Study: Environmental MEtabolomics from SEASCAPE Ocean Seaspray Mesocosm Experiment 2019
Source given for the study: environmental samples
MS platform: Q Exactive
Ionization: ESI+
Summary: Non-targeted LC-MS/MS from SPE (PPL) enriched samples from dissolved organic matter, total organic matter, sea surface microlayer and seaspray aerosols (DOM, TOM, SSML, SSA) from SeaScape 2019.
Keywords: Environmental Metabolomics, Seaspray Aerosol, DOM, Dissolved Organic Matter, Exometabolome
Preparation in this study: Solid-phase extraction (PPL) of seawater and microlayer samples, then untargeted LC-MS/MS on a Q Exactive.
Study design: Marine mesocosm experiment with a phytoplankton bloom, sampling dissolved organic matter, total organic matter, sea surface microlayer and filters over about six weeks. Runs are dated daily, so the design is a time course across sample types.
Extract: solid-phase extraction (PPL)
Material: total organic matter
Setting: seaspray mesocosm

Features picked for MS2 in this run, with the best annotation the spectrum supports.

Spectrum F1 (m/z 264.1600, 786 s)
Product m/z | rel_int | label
120.0803 | 106 | C8H10N+
147.0796 | 84 | C10H11O+
148.0393 | 356 | C8H6NO2+
163.0390 | 999 | C9H7O3+
176.0700 | 78 | C10H10NO2+
190.0840 | 185 | 
190.1220 | 228 | C12H16NO+
204.0646 | 119 | 
204.1002 | 183 | 
204.1456 | 78 | 
208.1042 | 60 | 
218.1172 | 444 | C13H16NO2+
228.1016 | 75 | 
232.1330 | 77 | C14H18NO2+
236.1107 | 70 | 
246.1132 | 332 | 
246.1552 | 97 | 
249.0545 | 74 | 
-> C15H22NO3+; most likely C15H21NO3 as [M+H]+. No structure assigned. Class: Benzene and substituted derivatives.
Structure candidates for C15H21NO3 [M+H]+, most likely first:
  methyl 2-(hexylcarbamoyl)benzoate, CCCCCCNC(=O)c1ccccc1C(=O)OC 46%
  not listed 54%

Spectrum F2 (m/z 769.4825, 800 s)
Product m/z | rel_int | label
72.0806 | 178 | C4H10N+
86.0962 | 999 | C5H12N+
159.1126 | 297 | C7H15N2O2+
185.1648 | 394 | C10H21N2O+
187.1077 | 609 | C8H15N2O3+
201.1234 | 243 | C9H17N2O3+
213.1598 | 487 | C11H21N2O2+
226.1190 | 278 | C10H16N3O3+
227.1749 | 244 | C12H23N2O2+
240.1346 | 469 | C11H18N3O3+
244.1286 | 213 | C10H18N3O4+
255.1701 | 248 | C13H23N2O3+
258.1436 | 179 | C9H18N6O3+•
282.1816 | 516 | C14H24N3O3+
300.1918 | 450 | C14H26N3O4+
311.2078 | 154 | C15H27N4O3+
339.2025 | 312 | C16H27N4O4+
357.2120 | 161 | 
-> C36H65N8O10+; most likely C36H64N8O10 as [M+H]+. No structure assigned. Class: Carboxylic acids and derivatives.

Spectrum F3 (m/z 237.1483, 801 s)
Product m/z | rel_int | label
111.0804 | 142 | C7H11O+
121.1012 | 100 | C9H13+
133.1010 | 115 | C10H13+
135.0803 | 96 | C9H11O+
145.1012 | 87 | C11H13+
149.0964 | 92 | C10H13O+
159.1172 | 112 | C12H15+
163.0755 | 116 | C10H11O2+
163.1119 | 216 | C11H15O+
173.1326 | 117 | C13H17+
177.0914 | 142 | C11H13O2+
177.1275 | 189 | C12H17O+
191.1432 | 247 | C13H19O+
195.1166 | 100 | 
205.1228 | 80 | C13H17O2+
209.0958 | 85 | 
219.1374 | 171 | C14H19O2+
237.1482 | 999 | C14H21O3+ precursor
-> C14H21O3+; most likely C14H20O3 as [M+H]+. No structure assigned.
Structure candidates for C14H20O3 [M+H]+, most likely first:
  CC(=O)C=C(C)C12OOC(C=C1C)CC2(C)C 8%
  foedanolide, CCCCC1C(=O)C(C)=C(C)C12CCC(=O)O2 4%
  not listed 88%

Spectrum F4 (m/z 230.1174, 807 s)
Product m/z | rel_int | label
72.0442 | 888 | C3H6NO+
157.0650 | 45 | C11H9O+
185.0597 | 999 | C12H9O2+
230.1176 | 504 | C14H16NO2+ precursor
-> C14H16NO2+; most likely C14H15NO2 as [M+H]+. No structure assigned.
Structure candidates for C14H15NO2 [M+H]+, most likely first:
  Cc1oc(-c2ccccc2)cc1C(=O)N(C)C (in silico) 15%
  not listed 85%

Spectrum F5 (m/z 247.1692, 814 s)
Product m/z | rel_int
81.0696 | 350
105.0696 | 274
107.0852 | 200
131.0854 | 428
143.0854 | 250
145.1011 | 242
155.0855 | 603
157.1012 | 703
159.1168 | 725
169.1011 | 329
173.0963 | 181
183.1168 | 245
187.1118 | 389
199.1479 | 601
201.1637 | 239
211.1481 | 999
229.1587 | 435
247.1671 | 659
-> Not annotated.

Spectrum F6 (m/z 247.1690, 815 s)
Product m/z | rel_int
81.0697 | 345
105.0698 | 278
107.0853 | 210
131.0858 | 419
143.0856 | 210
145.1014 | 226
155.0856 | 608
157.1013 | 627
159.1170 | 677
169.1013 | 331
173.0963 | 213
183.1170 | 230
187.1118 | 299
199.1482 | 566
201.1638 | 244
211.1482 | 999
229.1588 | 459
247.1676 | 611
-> Not annotated.

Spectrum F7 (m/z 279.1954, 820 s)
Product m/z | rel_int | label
121.0648 | 226 | C8H9O+
121.1012 | 265 | C9H13+
145.1014 | 487 | C11H13+
149.0959 | 330 | C10H13O+
159.1167 | 338 | C12H15+
163.1118 | 999 | C11H15O+
187.1112 | 225 | 
187.1476 | 242 | C14H19+
191.1066 | 343 | C12H15O2+
193.1222 | 250 | C12H17O2+
201.1641 | 337 | C15H21+
205.1224 | 235 | C13H17O2+
205.1587 | 323 | C14H21O+
219.1743 | 964 | C15H23O+
229.1582 | 372 | C16H21O+
247.1694 | 645 | C16H23O2+
261.1855 | 259 | C17H25O2+
279.1961 | 635 | C17H27O3+ precursor
-> The ion is C17H27O3+.

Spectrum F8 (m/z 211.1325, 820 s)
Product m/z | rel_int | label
107.0855 | 45 | C8H11+
109.0646 | 91 | C7H9O+
123.0803 | 248 | C8H11O+
123.1167 | 47 | C9H15+
133.1011 | 84 | C10H13+
151.0762 | 45 | C9H11O2+
151.1117 | 999 | C10H15O+
155.0853 | 76 | 
165.1269 | 60 | C11H17O+
169.1010 | 96 | 
179.1067 | 106 | C11H15O2+
183.0805 | 87 | 
183.1166 | 144 | 
193.1009 | 86 | 
193.1215 | 48 | C12H17O2+
196.0879 | 52 | 
196.1241 | 60 | 
211.1324 | 135 | C12H19O3+ precursor
-> The ion is C12H19O3+.

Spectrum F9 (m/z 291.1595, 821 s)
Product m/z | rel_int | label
131.0851 | 261 | C10H11+
157.1000 | 268 | 
161.0957 | 259 | C11H13O+
171.1157 | 348 | C13H15+
189.1265 | 252 | C13H17O+
199.1108 | 352 | C14H15O+
213.1265 | 345 | C15H17O+
217.1221 | 546 | C14H17O2+
231.1124 | 500 | 
231.1369 | 680 | C15H19O2+
245.1528 | 258 | C16H21O2+
259.1326 | 306 | C16H19O3+
271.0179 | 284 | 
273.1486 | 314 | C17H21O3+
273.1848 | 344 | 
281.0391 | 250 | 
285.0325 | 244 | 
291.1569 | 999 | C17H23O4+ precursor
-> The ion is C17H23O4+.

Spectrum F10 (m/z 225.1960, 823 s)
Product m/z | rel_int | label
83.0855 | 23 | C6H11+
100.1120 | 269 | C6H14N+
143.1181 | 81 | C7H15N2O+
225.1964 | 999 | C13H25N2O+ precursor
-> Dicyclohexylurea, O=C(NC1CCCCC1)NC1CCCCC1; C13H24N2O, [M+H]+. No standard was run. Class: Organic carbonic acids and derivatives.
Structure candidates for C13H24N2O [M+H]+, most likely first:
  Dicyclohexylurea, O=C(NC1CCCCC1)NC1CCCCC1 96%
  not listed 4%

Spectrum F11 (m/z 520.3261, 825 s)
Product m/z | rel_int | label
84.0805 | 63 | C5H10N+
97.0645 | 208 | C6H9O+
124.0757 | 66 | C7H10NO+
142.0862 | 625 | C7H12NO2+
156.1018 | 129 | C8H14NO2+
167.1069 | 65 | C10H15O2+
196.1331 | 75 | C11H18NO2+
209.1175 | 61 | C12H17O3+
238.1442 | 71 | C13H20NO3+
256.1544 | 276 | C13H22NO4+
348.2156 | 73 | C20H30NO4+
424.2847 | 151 | C27H38NO3+
442.2952 | 109 | C27H40NO4+
447.2935 | 94 | 
458.3275 | 69 | C28H44NO4+
484.3057 | 285 | C29H42NO5+
502.3159 | 999 | C29H44NO6+
520.3311 | 282 | C29H46NO7+ precursor
-> The ion is C29H46NO7+.

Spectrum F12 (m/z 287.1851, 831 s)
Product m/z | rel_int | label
69.0697 | 68 | C5H9+
81.0697 | 93 | C6H9+
95.0854 | 41 | C7H11+
97.1010 | 777 | C7H13+
99.0802 | 214 | C6H11O+
107.0855 | 46 | C8H11+
121.1012 | 51 | C9H13+
125.0960 | 401 | C8H13O+
143.1067 | 999 | C8H15O2+
177.1636 | 89 | C13H21+
213.1633 | 55 | 
227.0639 | 52 | 
241.1811 | 62 | 
269.1718 | 52 | 
269.2261 | 89 | 
287.1846 | 401 | C15H27O5+ precursor
-> The ion is C15H27O5+.

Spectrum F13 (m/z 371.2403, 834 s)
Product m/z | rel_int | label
173.0784 | 125 | C6H14NaO4+
187.0578 | 14 | C6H12NaO5+
188.0697 | 6 | 
311.1619 | 10 | 
327.1935 | 12 | 
353.2302 | 126 | C18H34NaO5+
371.2404 | 999 | C18H36NaO6+ precursor
-> C18H36NaO6+; most likely C18H36O6 as [M+Na]+. No structure assigned.

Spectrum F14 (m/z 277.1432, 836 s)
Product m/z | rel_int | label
161.0597 | 122 | C10H9O2+
175.1119 | 91 | C12H15O+
193.0496 | 999 | C10H9O4+
193.0835 | 54 | 
199.1117 | 76 | C14H15O+
217.1223 | 460 | C14H17O2+
235.1319 | 42 | C14H19O3+
245.1170 | 42 | C15H17O3+
259.1322 | 56 | C16H19O3+
277.1425 | 354 | C16H21O4+ precursor
-> The ion is C16H21O4+.

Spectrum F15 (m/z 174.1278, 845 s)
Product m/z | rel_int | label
118.0650 | 24 | C8H8N+
132.0808 | 109 | C9H10N+
144.0807 | 10 | C10H10N+
145.0887 | 19 | C10H11N+•
146.0960 | 8 | 
158.0963 | 10 | C11H12N+
159.1043 | 29 | C11H13N+•
174.1277 | 999 | C12H16N+ precursor
-> Neutral formula C12H15N ([M+H]+); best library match 2,2,4-Trimethyl-1,2-dihydroquinoline, SMILES CC1=CC(C)(C)Nc2ccccc21. Class: Quinolines and derivatives.

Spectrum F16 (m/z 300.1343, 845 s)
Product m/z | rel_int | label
93.0447 | 118 | C5H5N2+
136.1123 | 149 | C9H14N+
159.0793 | 94 | 
162.0916 | 458 | C10H12NO+
164.1072 | 350 | C10H14NO+
212.1185 | 210 | C13H14N3+
213.0900 | 796 | C14H13O2+
213.1264 | 191 | C15H17O+
214.0976 | 217 | C12H12N3O+
214.1341 | 406 | C13H16N3+
228.1500 | 135 | C14H18N3+
238.1342 | 85 | C15H16N3+
241.1213 | 122 | 
254.1292 | 611 | C15H16N3O+
256.1448 | 999 | C15H18N3O+
272.1397 | 219 | C15H18N3O2+
282.1242 | 88 | C16H16N3O2+
300.1348 | 927 | C16H18N3O3+ precursor
-> C16H18N3O3+; most likely C16H17N3O3 as [M+H]+. No structure assigned.

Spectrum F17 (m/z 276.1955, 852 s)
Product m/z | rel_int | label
140.0707 | 9 | C7H10NO2+
180.1019 | 7 | C10H14NO2+
187.1480 | 19 | C14H19+
188.1061 | 8 | C12H14NO+
189.1634 | 8 | C14H21+
192.1018 | 23 | C11H14NO2+
194.1172 | 11 | C11H16NO2+
206.1175 | 38 | C12H16NO2+
215.1431 | 55 | C15H19O+
216.1378 | 7 | C14H18NO+
220.1339 | 9 | C13H18NO2+
233.1409 | 6 | 
234.1487 | 22 | C14H20NO2+
248.2006 | 36 | C16H26NO+
258.1851 | 127 | C17H24NO+
276.1956 | 999 | C17H26NO2+ precursor
-> The ion is C17H26NO2+.

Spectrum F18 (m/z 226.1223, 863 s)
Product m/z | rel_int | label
91.0540 | 999 | C7H7+
148.0757 | 51 | C9H10NO+
181.1012 | 134 | C14H13+
226.1207 | 102 | C15H16NO+ precursor
-> The ion is C15H16NO+.

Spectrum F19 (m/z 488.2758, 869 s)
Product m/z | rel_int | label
86.0961 | 113 | C5H12N+
104.1067 | 389 | C5H14NO+
124.9995 | 56 | C2H6O4P+
184.0731 | 999 | C5H15NO4P+
-> lysophosphatidylcholine; LPC 16:4; C24H42NO7P; [M+H]+. Double-bond position and branching are not determined.

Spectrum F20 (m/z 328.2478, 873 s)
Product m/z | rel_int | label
95.0854 | 45 | 
123.0803 | 54 | C8H11O+
135.1168 | 52 | C10H15+
140.1070 | 376 | C8H14NO+
141.0910 | 64 | 
158.1176 | 999 | C8H16NO2+
176.1281 | 659 | C8H18NO3+
310.2378 | 111 | C18H32NO3+
-> Level 3: C18H33NO4 | [M+H]+ | CC(C)CC1NC(=O)CCCCCCCC(C)OC(=O)CC1O or isomer

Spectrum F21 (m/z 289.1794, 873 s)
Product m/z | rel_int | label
109.0647 | 62 | C7H9O+
121.1010 | 127 | C9H13+
147.0803 | 61 | C10H11O+
149.0596 | 999 | C9H9O2+
149.0958 | 163 | C10H13O+
151.0753 | 92 | C9H11O2+
173.0960 | 67 | C12H13O+
177.0909 | 155 | C11H13O2+
185.0809 | 75 | 
187.1118 | 81 | C13H15O+
189.1273 | 125 | C13H17O+
191.1065 | 364 | C12H15O2+
192.1145 | 145 | C12H16O2+•
213.1273 | 87 | C15H17O+
229.1221 | 64 | C15H17O2+
229.1582 | 131 | C16H21O+
271.1691 | 769 | C18H23O2+
289.1799 | 539 | C18H25O3+ precursor
-> The ion is C18H25O3+.

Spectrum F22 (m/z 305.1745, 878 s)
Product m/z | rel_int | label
105.0334 | 555 | C7H5O+
151.1117 | 711 | C10H15O+
157.1015 | 225 | C12H13+
161.0958 | 310 | C11H13O+
181.0858 | 745 | C10H13O3+
195.1018 | 404 | C11H15O3+
199.1111 | 265 | C14H15O+
203.1066 | 310 | C13H15O2+
217.1221 | 288 | C14H17O2+
219.1377 | 241 | C14H19O2+
227.1444 | 227 | 
231.1379 | 278 | C15H19O2+
245.1188 | 285 | 
245.1521 | 498 | 
259.1697 | 235 | C17H23O2+
263.1644 | 312 | C16H23O3+
287.1647 | 292 | C18H23O3+
305.1777 | 999 | C18H25O4+ precursor
-> The ion is C18H25O4+.

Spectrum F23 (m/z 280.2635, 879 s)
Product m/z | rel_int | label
67.0539 | 40 | C5H7+
69.0696 | 31 | C5H9+
79.0541 | 27 | C6H7+
81.0696 | 69 | C6H9+
83.0852 | 44 | C6H11+
86.0597 | 27 | C4H8NO+
93.0696 | 33 | C7H9+
95.0852 | 75 | C7H11+
97.1006 | 38 | C7H13+
109.1010 | 44 | C8H13+
119.0853 | 27 | C9H11+
121.1007 | 31 | C9H13+
133.1008 | 27 | C10H13+
250.2526 | 132 | C17H32N+
252.1226 | 64 | 
262.0862 | 75 | 
262.2527 | 100 | C18H32N+
280.2632 | 999 | C18H34NO+ precursor
-> The ion is C18H34NO+.

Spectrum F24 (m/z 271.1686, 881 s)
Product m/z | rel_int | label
149.0595 | 176 | C9H9O2+
149.0957 | 82 | C10H13O+
161.0959 | 175 | C11H13O+
169.1011 | 104 | C13H13+
171.1155 | 89 | 
183.1172 | 99 | C14H15+
187.1121 | 130 | C13H15O+
197.0967 | 148 | C14H13O+
197.1321 | 117 | C15H17+
211.1121 | 166 | C15H15O+
211.1476 | 185 | C16H19+
213.1271 | 91 | C15H17O+
215.1059 | 124 | C14H15O2+
225.1640 | 114 | C17H21+
229.1580 | 82 | C16H21O+
243.1336 | 97 | 
253.1591 | 148 | C18H21O+
271.1700 | 999 | C18H23O2+ precursor
-> The ion is C18H23O2+.

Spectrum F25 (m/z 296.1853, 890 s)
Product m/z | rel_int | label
85.0646 | 70 | C5H9O+
120.0807 | 51 | C8H10N+
129.0909 | 394 | C7H13O2+
138.0912 | 60 | C8H12NO+
162.0913 | 173 | C10H12NO+
180.1017 | 68 | C10H14NO2+
194.1174 | 79 | C11H16NO2+
212.1283 | 83 | C11H18NO3+
222.1487 | 999 | C13H20NO2+
254.1540 | 48 | 
278.1753 | 110 | C16H24NO3+
296.1875 | 82 | C16H26NO4+ precursor
-> C16H26NO4+; most likely C16H25NO4 as [M+H]+. No structure assigned.

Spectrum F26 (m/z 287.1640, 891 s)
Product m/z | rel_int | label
83.0489 | 384 | C5H7O+
97.1009 | 73 | C7H13+
137.0961 | 175 | C9H13O+
143.1068 | 81 | C8H15O2+
149.0596 | 999 | C9H9O2+
177.0906 | 103 | C11H13O2+
189.0910 | 101 | C12H13O2+
203.0705 | 78 | C12H11O3+
203.1064 | 260 | C13H15O2+
205.1219 | 90 | C13H17O2+
213.1273 | 59 | C15H17O+
227.1435 | 88 | C16H19O+
231.1017 | 129 | C14H15O3+
241.1945 | 90 | 
245.1530 | 229 | C16H21O2+
269.0963 | 67 | 
269.1527 | 84 | C18H21O2+
287.1648 | 446 | C18H23O3+ precursor
-> The ion is C18H23O3+.

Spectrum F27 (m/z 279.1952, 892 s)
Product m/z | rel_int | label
145.1011 | 218 | C11H13+
159.1168 | 221 | C12H15+
191.1065 | 250 | C12H15O2+
201.1637 | 373 | C15H21+
205.1222 | 136 | C13H17O2+
205.1586 | 371 | C14H21O+
219.1743 | 123 | C15H23O+
247.1692 | 999 | C16H23O2+
-> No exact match. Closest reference: Methyl jasmonate, CCC=CCC1C(=O)CCC1CC(=O)OC ([M+H]+ 225.1485), shifted by +54.0470 (+C4H6). (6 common, 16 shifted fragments) Ion C17H27O3+, neutral C17H26O3. The scaffold is a hypothesis.

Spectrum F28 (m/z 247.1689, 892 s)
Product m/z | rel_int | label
119.0855 | 119 | C9H11+
131.0855 | 147 | C10H11+
133.1011 | 80 | C10H13+
145.1012 | 849 | C11H13+
159.0807 | 86 | C11H11O+
159.1169 | 735 | C12H15+
163.1118 | 121 | C11H15O+
173.0963 | 132 | C12H13O+
173.1326 | 146 | C13H17+
187.1119 | 179 | C13H15O+
191.1066 | 527 | C12H15O2+
201.1282 | 96 | C14H17O+
201.1638 | 759 | C15H21+
205.1221 | 245 | C13H17O2+
219.1743 | 146 | C15H23O+
229.1214 | 99 | 
229.1578 | 87 | C16H21O+
247.1683 | 999 | C16H23O2+ precursor
-> The ion is C16H23O2+.

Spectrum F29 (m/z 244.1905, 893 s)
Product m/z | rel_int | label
100.0392 | 46 | C4H6NO2+
115.0389 | 87 | C5H7O3+
130.1590 | 111 | C8H20N+
156.1020 | 172 | C8H14NO2+
212.1645 | 999 | C12H22NO2+
-> C13H26NO3+; most likely C13H25NO3 as [M+H]+. No structure assigned. Class: Fatty Acyls.
Structure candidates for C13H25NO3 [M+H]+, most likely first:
  methyl 4-[bis(2-methylpropyl)amino]-4-oxobutanoate, COC(=O)CCC(=O)N(CC(C)C)CC(C)C 24%
  CCCCN(CCCC)C(=O)CCC(=O)OC (in silico) 15%
  not listed 61%
